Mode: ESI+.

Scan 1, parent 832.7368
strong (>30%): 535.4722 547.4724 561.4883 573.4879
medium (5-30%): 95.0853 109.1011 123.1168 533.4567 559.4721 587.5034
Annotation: Level 3: TG 49:3 | C52H94O6 | [M+NH4]+. tR 1614 s.
Peak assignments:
587.5034 C38H67O4+
573.4879 C37H65O4+
561.4883 C36H65O4+
559.4721 C36H63O4+
547.4724 C35H63O4+
535.4722 C34H63O4+
533.4567 C34H61O4+
123.1168 C9H15+
109.1011 C8H13+
95.0853 C7H11+

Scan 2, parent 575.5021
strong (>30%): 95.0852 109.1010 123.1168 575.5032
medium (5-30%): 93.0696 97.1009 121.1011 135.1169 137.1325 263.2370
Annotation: The ion is C37H67O4+. Likely class: Glycerolipids. Confidence 0.99. tR 1615 s.
Peak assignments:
575.5032 C37H67O4+ precursor
263.2370 C18H31O+
137.1325 C10H17+
135.1169 C10H15+
123.1168 C9H15+
121.1011 C9H13+
109.1010 C8H13+
97.1009 C7H13+
95.0852 C7H11+
93.0696 C7H9+

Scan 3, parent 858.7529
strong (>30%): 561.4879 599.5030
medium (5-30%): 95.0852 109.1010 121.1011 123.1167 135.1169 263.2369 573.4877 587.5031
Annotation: [M+NH4]+ of TG 51:4, C54H96O6 (rule-based lipid annotation). Sum composition; the individual chains are not resolved. tR 1618 s.
Peak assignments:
599.5030 C39H67O4+
587.5031 C38H67O4+
573.4877 C37H65O4+
561.4879 C36H65O4+
263.2369 C18H31O+
135.1169 C10H15+
123.1167 C9H15+
121.1011 C9H13+
109.1010 C8H13+
95.0852 C7H11+

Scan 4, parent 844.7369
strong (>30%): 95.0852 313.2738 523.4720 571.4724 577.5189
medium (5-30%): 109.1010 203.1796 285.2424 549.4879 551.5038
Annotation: Lipid: TG 50:4 (C53H94O6, [M+NH4]+). tR 1621 s.
Peak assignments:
577.5189 C37H69O4+
571.4724 C37H63O4+
551.5038 C35H67O4+
549.4879 C35H65O4+
523.4720 C33H63O4+
313.2738 C19H37O3+
285.2424 C17H33O3+
203.1796 C15H23+
109.1010 C8H13+
95.0852 C7H11+

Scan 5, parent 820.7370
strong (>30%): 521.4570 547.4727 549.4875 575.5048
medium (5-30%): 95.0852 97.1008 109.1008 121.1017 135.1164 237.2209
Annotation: [M+NH4]+ of TG 48:2, C51H94O6 (rule-based lipid annotation). tR 1622 s.
Peak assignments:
575.5048 C37H67O4+
549.4875 C35H65O4+
547.4727 C35H63O4+
521.4570 C33H61O4+
237.2209 C16H29O+
135.1164 C10H15+
121.1017 C9H13+
109.1008 C8H13+
97.1008 C7H13+
95.0852 C7H11+

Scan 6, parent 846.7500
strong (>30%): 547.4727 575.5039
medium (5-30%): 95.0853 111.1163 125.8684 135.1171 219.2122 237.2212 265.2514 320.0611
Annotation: Lipid: TG 50:3 (C53H96O6, [M+NH4]+). tR 1623 s.
Peak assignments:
575.5039 C37H67O4+
547.4727 C35H63O4+
265.2514 C18H33O+
237.2212 C16H29O+
135.1171 C10H15+
111.1163 C8H15+
95.0853 C7H11+

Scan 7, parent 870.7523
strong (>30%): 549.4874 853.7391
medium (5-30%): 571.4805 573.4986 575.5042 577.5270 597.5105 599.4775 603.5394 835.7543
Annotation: Best ion formula, uncertain: C55H100NO6+. tR 1625 s.
Peak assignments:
597.5105 C36H69O6+
575.5042 C37H67O4+
549.4874 C35H65O4+

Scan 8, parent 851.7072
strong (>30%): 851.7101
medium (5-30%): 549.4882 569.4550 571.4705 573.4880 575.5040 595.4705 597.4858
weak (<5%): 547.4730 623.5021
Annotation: Likely formula C53H96O6 ([M+Na]+, ion C53H96NaO6+). Confidence 0.93. tR 1629 s.
Peak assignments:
851.7101 C53H96NaO6+ precursor
623.5021 C39H68NaO4+
595.4705 C37H64NaO4+
575.5040 C37H67O4+
573.4880 C37H65O4+
549.4882 C35H65O4+
547.4730 C35H63O4+

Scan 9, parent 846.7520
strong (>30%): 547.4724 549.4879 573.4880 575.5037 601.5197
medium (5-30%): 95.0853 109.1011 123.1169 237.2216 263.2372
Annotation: Level 3: TG 50:3 | C53H96O6 | [M+NH4]+. tR 1632 s.
Peak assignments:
601.5197 C39H69O4+
575.5037 C37H67O4+
573.4880 C37H65O4+
549.4879 C35H65O4+
547.4724 C35H63O4+
263.2372 C18H31O+
237.2216 C16H29O+
123.1169 C9H15+
109.1011 C8H13+
95.0853 C7H11+

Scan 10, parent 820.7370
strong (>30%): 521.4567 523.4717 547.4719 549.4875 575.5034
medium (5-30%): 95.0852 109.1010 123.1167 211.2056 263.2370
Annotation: [M+NH4]+ of TG 48:2, C51H94O6 (rule-based lipid annotation). tR 1633 s.
Peak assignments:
575.5034 C37H67O4+
549.4875 C35H65O4+
547.4719 C35H63O4+
523.4717 C33H63O4+
521.4567 C33H61O4+
263.2370 C18H31O+
211.2056 C14H27O+
123.1167 C9H15+
109.1010 C8H13+
95.0852 C7H11+

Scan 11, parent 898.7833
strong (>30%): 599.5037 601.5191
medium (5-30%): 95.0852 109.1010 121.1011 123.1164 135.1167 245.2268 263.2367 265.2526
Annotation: Lipid: TG 54:5 (C57H100O6, [M+NH4]+). tR 1634 s.
Peak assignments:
601.5191 C39H69O4+
599.5037 C39H67O4+
265.2526 C18H33O+
263.2367 C18H31O+
245.2268 C18H29+
135.1167 C10H15+
123.1164 C9H15+
121.1011 C9H13+
109.1010 C8H13+
95.0852 C7H11+

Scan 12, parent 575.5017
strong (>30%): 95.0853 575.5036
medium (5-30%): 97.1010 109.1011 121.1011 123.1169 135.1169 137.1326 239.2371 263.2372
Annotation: The ion is C37H67O4+. Confidence 0.99. tR 1636 s.
Peak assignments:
575.5036 C37H67O4+ precursor
263.2372 C18H31O+
239.2371 C16H31O+
137.1326 C10H17+
135.1169 C10H15+
123.1169 C9H15+
121.1011 C9H13+
109.1011 C8H13+
97.1010 C7H13+
95.0853 C7H11+

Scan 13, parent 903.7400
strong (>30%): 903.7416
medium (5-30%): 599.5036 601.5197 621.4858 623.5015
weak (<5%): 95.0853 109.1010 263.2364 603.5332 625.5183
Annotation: Likely formula C57H100O6 ([M+Na]+, ion C57H100NaO6+). Likely class: Glycerolipids. Confidence 0.95. tR 1637 s.
Peak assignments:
903.7416 C57H100NaO6+ precursor
601.5197 C39H69O4+
263.2364 C18H31O+
109.1010 C8H13+
95.0853 C7H11+

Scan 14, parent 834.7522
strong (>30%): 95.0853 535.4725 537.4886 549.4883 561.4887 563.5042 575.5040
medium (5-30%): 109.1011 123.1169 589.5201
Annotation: [M+NH4]+ of TG 49:2, C52H96O6 (rule-based lipid annotation). tR 1641 s.
Peak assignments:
589.5201 C38H69O4+
575.5040 C37H67O4+
563.5042 C36H67O4+
561.4887 C36H65O4+
549.4883 C35H65O4+
537.4886 C34H65O4+
535.4725 C34H63O4+
123.1169 C9H15+
109.1011 C8H13+
95.0853 C7H11+

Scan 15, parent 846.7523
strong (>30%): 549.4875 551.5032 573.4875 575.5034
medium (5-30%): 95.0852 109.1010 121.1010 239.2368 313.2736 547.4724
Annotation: Lipid: TG 50:3 (C53H96O6, [M+NH4]+). tR 1642 s.
Peak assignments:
575.5034 C37H67O4+
573.4875 C37H65O4+
551.5032 C35H67O4+
549.4875 C35H65O4+
547.4724 C35H63O4+
313.2736 C19H37O3+
239.2368 C16H31O+
121.1010 C9H13+
109.1010 C8H13+
95.0852 C7H11+

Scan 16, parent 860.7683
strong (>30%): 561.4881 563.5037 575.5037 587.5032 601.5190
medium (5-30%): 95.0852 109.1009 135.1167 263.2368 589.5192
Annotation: triacylglycerol; TG 51:3; C54H98O6; [M+NH4]+. Sum composition; the individual chains are not resolved. tR 1643 s.
Peak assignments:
601.5190 C39H69O4+
589.5192 C38H69O4+
587.5032 C38H67O4+
575.5037 C37H67O4+
563.5037 C36H67O4+
561.4881 C36H65O4+
263.2368 C18H31O+
135.1167 C10H15+
109.1009 C8H13+
95.0852 C7H11+

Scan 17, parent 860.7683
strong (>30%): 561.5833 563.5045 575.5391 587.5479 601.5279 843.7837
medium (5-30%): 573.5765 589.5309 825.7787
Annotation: The ion is C54H102NO6+. Likely class: Glycerolipids. Confidence 1.00. tR 1643 s.
Peak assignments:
575.5391 C38H71O3+
563.5045 C36H67O4+

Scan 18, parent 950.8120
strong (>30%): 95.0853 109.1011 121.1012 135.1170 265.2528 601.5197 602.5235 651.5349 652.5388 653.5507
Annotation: Level 3: TG 58:7 | C61H104O6 | [M+NH4]+. tR 1646 s.
Peak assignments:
653.5507 C43H73O4+
651.5349 C43H71O4+
601.5197 C39H69O4+
265.2528 C18H33O+
135.1170 C10H15+
121.1012 C9H13+
109.1011 C8H13+
95.0853 C7H11+

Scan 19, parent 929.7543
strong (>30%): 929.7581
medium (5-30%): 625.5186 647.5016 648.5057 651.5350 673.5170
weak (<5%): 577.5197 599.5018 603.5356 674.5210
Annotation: Likely formula C59H102O6 ([M+Na]+, ion C59H102NaO6+). Likely class: Glycerolipids. Confidence 0.96. tR 1649 s.
Peak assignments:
929.7581 C59H102NaO6+ precursor
673.5170 C43H70NaO4+
603.5356 C39H71O4+
577.5197 C37H69O4+

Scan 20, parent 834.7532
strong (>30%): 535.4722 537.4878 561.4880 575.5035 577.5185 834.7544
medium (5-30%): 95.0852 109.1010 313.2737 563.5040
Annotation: Lipid: TG 49:2 (C52H96O6, [M+NH4]+). tR 1651 s.
Peak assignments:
834.7544 C52H100NO6+ precursor
577.5185 C37H69O4+
575.5035 C37H67O4+
563.5040 C36H67O4+
561.4880 C36H65O4+
537.4878 C34H65O4+
535.4722 C34H63O4+
313.2737 C19H37O3+
109.1010 C8H13+
95.0852 C7H11+

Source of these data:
Acquired on: LTQ Velos ETD
Sample: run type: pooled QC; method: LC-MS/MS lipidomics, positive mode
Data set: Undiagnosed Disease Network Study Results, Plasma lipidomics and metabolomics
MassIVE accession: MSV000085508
